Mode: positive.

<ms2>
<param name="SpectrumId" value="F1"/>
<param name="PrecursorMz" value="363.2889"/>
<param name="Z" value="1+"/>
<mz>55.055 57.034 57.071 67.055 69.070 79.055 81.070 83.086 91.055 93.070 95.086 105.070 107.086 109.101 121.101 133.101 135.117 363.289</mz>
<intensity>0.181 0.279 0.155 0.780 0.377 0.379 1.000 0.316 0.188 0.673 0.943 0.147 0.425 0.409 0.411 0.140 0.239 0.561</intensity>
<label>"C4H7+" "C3H5O+" "C4H9+" "C5H7+" "C5H9+" "C6H7+" "C6H9+" "C6H11+" "C7H7+" "C7H9+" "C7H11+" "C8H9+" "C8H11+" "C8H13+" "C9H13+" "C10H13+" "C10H15+" "C23H39O3+ precursor"</label>
</ms2>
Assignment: The ion is C23H39O3+. Elutes at 13.1 min.

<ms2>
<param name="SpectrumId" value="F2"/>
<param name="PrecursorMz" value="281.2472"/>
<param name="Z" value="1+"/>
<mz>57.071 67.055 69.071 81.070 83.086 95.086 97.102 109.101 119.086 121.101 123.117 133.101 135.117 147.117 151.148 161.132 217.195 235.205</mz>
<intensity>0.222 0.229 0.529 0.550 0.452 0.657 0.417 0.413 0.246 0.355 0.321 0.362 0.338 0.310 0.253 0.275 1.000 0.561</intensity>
<label>"C4H9+" "C5H7+" "C5H9+" "C6H9+" "C6H11+" "C7H11+" "C7H13+" "C8H13+" "C9H11+" "C9H13+" "C9H15+" "C10H13+" "C10H15+" "C11H15+" "C11H19+" "" "C16H25+ (loss of C2H8O2)" "C16H27O+ (loss of C2H6O)"</label>
</ms2>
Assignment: The ion is C18H33O2+. Elutes at 13.6 min.

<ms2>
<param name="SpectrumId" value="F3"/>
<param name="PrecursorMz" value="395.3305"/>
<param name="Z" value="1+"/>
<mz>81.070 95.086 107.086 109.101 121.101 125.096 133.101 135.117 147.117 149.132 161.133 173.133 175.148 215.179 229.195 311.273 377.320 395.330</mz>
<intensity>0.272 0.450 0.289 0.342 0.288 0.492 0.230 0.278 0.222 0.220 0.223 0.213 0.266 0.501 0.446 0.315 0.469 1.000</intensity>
<label>"C6H9+" "C7H11+" "C8H11+" "C8H13+" "C9H13+" "C8H13O+" "C10H13+" "C10H15+" "C11H15+" "C11H17+" "C12H17+" "C13H17+" "C13H19+" "C16H23+" "C17H25+" "" "" "C28H43O+ precursor"</label>
</ms2>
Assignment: The ion is C28H43O+. Likely class: Steroids and steroid derivatives. Elutes at 13.6 min.

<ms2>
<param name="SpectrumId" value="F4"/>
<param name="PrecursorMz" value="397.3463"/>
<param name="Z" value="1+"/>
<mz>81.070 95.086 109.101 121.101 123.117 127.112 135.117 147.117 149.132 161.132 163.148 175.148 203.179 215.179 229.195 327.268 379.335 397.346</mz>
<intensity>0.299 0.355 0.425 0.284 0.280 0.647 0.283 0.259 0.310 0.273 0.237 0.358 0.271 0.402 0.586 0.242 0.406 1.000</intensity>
<label>"C6H9+" "C7H11+" "C8H13+" "C9H13+" "C9H15+" "C8H15O+" "C10H15+" "C11H15+" "C11H17+" "C12H17+" "C12H19+" "C13H19+" "C15H23+" "C16H23+" "C17H25+" "C23H35O+ (loss of C5H10)" "" "C28H45O+ precursor"</label>
</ms2>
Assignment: The ion is C28H45O+. Elutes at 13.5 min.

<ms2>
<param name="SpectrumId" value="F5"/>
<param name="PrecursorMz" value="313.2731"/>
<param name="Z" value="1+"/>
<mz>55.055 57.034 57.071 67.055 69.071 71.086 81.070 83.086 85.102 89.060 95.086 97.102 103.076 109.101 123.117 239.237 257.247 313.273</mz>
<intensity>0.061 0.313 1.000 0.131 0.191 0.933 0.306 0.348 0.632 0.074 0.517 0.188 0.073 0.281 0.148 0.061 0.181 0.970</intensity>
<label>"C4H7+" "C3H5O+" "C4H9+" "C5H7+" "C5H9+" "C5H11+" "C6H9+" "C6H11+" "C6H13+" "" "C7H11+" "C7H13+" "C5H11O2+" "C8H13+" "C9H15+" "C16H31O+ (loss of C3H6O2)" "C16H33O2+ (loss of C3H4O)" "C19H37O3+ precursor"</label>
</ms2>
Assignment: Lipid MG 16:0 (C19H38O4, [M+H-H2O]+); chains and positions are not fixed. Elutes at 13.8 min.

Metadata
Species named by the depositors: Bathymodiolus antarcticus|1684310
MS platform: Q Exactive
Preparation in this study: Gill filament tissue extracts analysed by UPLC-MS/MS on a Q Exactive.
Material: gill filament
Study: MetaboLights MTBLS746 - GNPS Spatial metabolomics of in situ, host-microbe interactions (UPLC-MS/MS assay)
